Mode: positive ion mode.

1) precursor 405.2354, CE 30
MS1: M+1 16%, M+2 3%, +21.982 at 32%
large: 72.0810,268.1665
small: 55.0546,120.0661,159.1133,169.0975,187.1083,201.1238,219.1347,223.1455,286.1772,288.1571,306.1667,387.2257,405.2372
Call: Ion C17H33N4O7+, likely [M+H]+ of C17H32N4O7; structure open. Likely class: Polypeptides. Observed at 8.1 min.
Fragment ions: 405.2372 C17H33N4O7+ precursor; 268.1665 C13H22N3O3+; 219.1347 C9H19N2O4+; 201.1238 C9H17N2O3+; 187.1083 C8H15N2O3+; 169.0975 C8H13N2O2+; 159.1133 C7H15N2O2+; 120.0661 C4H10NO3+; 72.0810 C4H10N+
Ranked candidates for C17H32N4O7 [M+H]+: 0.14 CC(C)C(N)C(=O)NC(CO)C(=O)NC(C(=O)NC(C(=O)O)C(C)O)C(C)C (in silico); 0.86 something else

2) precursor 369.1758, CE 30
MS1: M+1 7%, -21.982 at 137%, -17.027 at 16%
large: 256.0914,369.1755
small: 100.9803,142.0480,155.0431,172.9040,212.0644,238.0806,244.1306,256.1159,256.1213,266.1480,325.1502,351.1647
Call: Ion C14H26N4NaO6+, likely [M+Na]+ of C14H26N4O6; structure open. This ion alone may not settle the call. Observed at 8.1 min.
Fragment ions: 369.1755 C14H26N4NaO6+ precursor; 256.0914 C8H15N3NaO5+; 212.0644 C6H11N3NaO4+; 155.0431 C4H8N2NaO3+

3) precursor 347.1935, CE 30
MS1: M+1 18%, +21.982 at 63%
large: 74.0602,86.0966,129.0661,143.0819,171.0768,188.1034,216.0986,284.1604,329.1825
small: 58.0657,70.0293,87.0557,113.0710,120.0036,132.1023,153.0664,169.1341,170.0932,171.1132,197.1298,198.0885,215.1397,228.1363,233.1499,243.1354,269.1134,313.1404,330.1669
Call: Ion C14H27N4O6+, likely [M+H]+ of C14H26N4O6; structure open. Observed at 8.1 min.
Fragment ions: 330.1669 C14H24N3O6+; 329.1825 C14H25N4O5+; 284.1604 C13H22N3O4+; 269.1134 C12H17N2O5+; 243.1354 C11H19N2O4+; 233.1499 C10H21N2O4+; 216.0986 C8H14N3O4+; 215.1397 C10H19N2O3+; 198.0885 C8H12N3O3+; 197.1298 C10H17N2O2+; 188.1034 C7H14N3O3+; 171.0768 C7H11N2O3+; 170.0932 C7H12N3O2+; 169.1341 C9H17N2O+; 153.0664 C7H9N2O2+; 143.0819 C6H11N2O2+; 132.1023 C6H14NO2+; 129.0661 C5H9N2O2+; 87.0557 C3H7N2O+; 86.0966 C5H12N+; 74.0602 C3H8NO+; 58.0657 C3H8N+

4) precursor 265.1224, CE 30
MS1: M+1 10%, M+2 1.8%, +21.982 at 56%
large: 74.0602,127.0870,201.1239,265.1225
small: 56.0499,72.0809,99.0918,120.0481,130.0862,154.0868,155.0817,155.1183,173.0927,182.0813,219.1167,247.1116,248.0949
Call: Ion C10H21N2O4S+, likely [M+H]+ of C10H20N2O4S; structure open. Observed at 8.1 min.
Fragment ions: 265.1225 C10H21N2O4S+ precursor; 247.1116 C10H19N2O3S+; 219.1167 C9H19N2O2S+; 201.1239 C9H17N2O3+; 173.0927 C7H13N2O3+; 155.1183 C8H15N2O+; 127.0870 C6H11N2O+; 74.0602 C3H8NO+; 72.0809 C4H10N+; 56.0499 C3H6N+
Ranked candidates for C10H20N2O4S [M+H]+: 0.19 CC(C)C(NC(=O)C(N)CCS(C)=O)C(=O)O (in silico); 0.81 something else

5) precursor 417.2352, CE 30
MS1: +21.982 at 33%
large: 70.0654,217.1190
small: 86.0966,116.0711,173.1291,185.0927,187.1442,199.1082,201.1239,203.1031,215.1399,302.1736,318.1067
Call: Ion C18H33N4O7+, likely [M+H]+ of C18H32N4O7; structure open. Observed at 8.1 min.
Fragment ions: 217.1190 C9H17N2O4+; 203.1031 C8H15N2O4+; 201.1239 C9H17N2O3+; 187.1442 C9H19N2O2+; 173.1291 C8H17N2O2+; 116.0711 C5H10NO2+; 86.0966 C5H12N+; 70.0654 C4H8N+
Ranked candidates for C18H32N4O7 [M+H]+: 0.15 CC(C)C(N)C(=O)NC(C(=O)N1CCCC1C(=O)NC(C(=O)O)C(C)O)C(C)O (in silico); 0.85 something else

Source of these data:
Species: Homo sapiens
MS platform: Thermo Q Exactive Plus Orbitrap
Material: jejunum lumen supernatant
Time: time point 3
Method: HILIC, positive mode
Sample metadata: factor: Time point 3
Dataset: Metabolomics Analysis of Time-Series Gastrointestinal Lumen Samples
